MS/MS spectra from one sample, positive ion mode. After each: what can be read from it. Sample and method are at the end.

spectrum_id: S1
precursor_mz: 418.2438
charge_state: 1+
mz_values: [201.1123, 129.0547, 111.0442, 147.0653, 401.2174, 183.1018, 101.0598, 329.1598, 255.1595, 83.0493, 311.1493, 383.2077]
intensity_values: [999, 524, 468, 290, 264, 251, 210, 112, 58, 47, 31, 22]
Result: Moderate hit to (AA-BD)2 cylic, O=C1CCCCC(=O)OCCCCOC(=O)CCCCC(=O)OCCCCO1; C20H32O8 as [M+NH4]+. The formula is firmer than the structure. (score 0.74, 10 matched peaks). Retention 7.4 min.
Peak assignments: 401.2174 = C20H33O8+ (NH3 lost); 255.1595 = C14H23O4+ (C6H13NO4 lost); 201.1123 = C10H17O4+; 183.1018 = C10H15O3+; 147.0653 = C6H11O4+; 129.0547 = C6H9O3+; 111.0442 = C6H7O2+; 101.0598 = C5H9O2+; 83.0493 = C5H7O+

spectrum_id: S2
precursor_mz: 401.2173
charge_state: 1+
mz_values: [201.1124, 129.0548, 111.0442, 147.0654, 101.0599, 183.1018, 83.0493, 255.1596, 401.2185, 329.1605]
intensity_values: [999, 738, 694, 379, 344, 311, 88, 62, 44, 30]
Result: Ion formula C20H33O8+; adduct and structure open. (p = 1.00). Retention 7.4 min.
Peak assignments: 401.2185 = C20H33O8+ precursor; 255.1596 = C14H23O4+ (C6H10O4 lost); 201.1124 = C10H17O4+; 183.1018 = C10H15O3+; 147.0654 = C6H11O4+; 129.0548 = C6H9O3+; 111.0442 = C6H7O2+; 101.0599 = C5H9O2+; 83.0493 = C5H7O+

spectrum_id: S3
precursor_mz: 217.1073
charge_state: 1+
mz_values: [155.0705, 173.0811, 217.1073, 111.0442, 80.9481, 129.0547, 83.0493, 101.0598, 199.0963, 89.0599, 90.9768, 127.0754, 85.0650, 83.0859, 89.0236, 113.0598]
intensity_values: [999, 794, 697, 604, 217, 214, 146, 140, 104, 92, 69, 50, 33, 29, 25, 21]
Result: Ion formula C10H17O5+; adduct and structure open. (p = 0.99). Retention 7.4 min.
Peak assignments: 217.1073 = C10H17O5+ precursor; 199.0963 = C10H15O4+ (H2O lost); 173.0811 = C8H13O4+ (C2H4O lost); 155.0705 = C8H11O3+ (C2H6O2 lost); 129.0547 = C6H9O3+ (C4H8O2 lost); 127.0754 = C7H11O2+ (C3H6O3 lost); 111.0442 = C6H7O2+ (C4H10O3 lost); 101.0598 = C5H9O2+ (C5H8O3 lost); 89.0599 = C4H9O2+ (C6H8O3 lost); 83.0493 = C5H7O+ (C5H10O4 lost)

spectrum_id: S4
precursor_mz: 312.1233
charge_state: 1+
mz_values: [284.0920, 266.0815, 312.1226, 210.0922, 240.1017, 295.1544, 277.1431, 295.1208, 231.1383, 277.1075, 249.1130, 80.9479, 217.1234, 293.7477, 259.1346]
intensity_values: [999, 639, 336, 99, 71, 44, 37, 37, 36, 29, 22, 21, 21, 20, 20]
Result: Ion formula C18H18NO4+; adduct and structure open. (p = 1.00). Retention 7.5 min.
Peak assignments: 312.1226 = C18H18NO4+ precursor; 284.0920 = C16H14NO4+ (C2H4 lost); 266.0815 = C16H12NO3+ (C2H6O lost); 240.1017 = C15H14NO2+ (C3H4O2 lost); 210.0922 = C14H12NO+ (C4H6O3 lost)

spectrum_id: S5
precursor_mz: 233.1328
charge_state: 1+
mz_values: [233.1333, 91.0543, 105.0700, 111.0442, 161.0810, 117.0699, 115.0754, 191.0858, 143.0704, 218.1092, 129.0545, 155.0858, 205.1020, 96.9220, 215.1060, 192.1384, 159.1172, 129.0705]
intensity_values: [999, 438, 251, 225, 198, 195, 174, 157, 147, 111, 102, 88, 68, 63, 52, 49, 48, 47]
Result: Ion formula C18H17+; adduct and structure open. Possibly formed in the source. (p = 0.94). Retention 7.5 min.
Peak assignments: 233.1333 = C18H17+ precursor; 218.1092 = C17H14+•; 205.1020 = C16H13+ (C2H4 lost); 191.0858 = C15H11+ (C3H6 lost); 155.0858 = C12H11+ (C6H6 lost); 129.0705 = C10H9+ (C8H8 lost); 117.0699 = C9H9+ (C9H8 lost); 105.0700 = C8H9+ (C10H8 lost); 91.0543 = C7H7+ (C11H10 lost)

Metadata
Mass spectrometer: Q Exactive
Study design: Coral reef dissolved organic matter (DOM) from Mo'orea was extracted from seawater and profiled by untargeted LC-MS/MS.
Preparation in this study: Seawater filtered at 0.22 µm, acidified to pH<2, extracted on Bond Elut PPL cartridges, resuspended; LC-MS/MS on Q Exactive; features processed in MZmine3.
Run type: pooled QC
Method: Q Exactive LC-MS/MS, PPL extract
Project: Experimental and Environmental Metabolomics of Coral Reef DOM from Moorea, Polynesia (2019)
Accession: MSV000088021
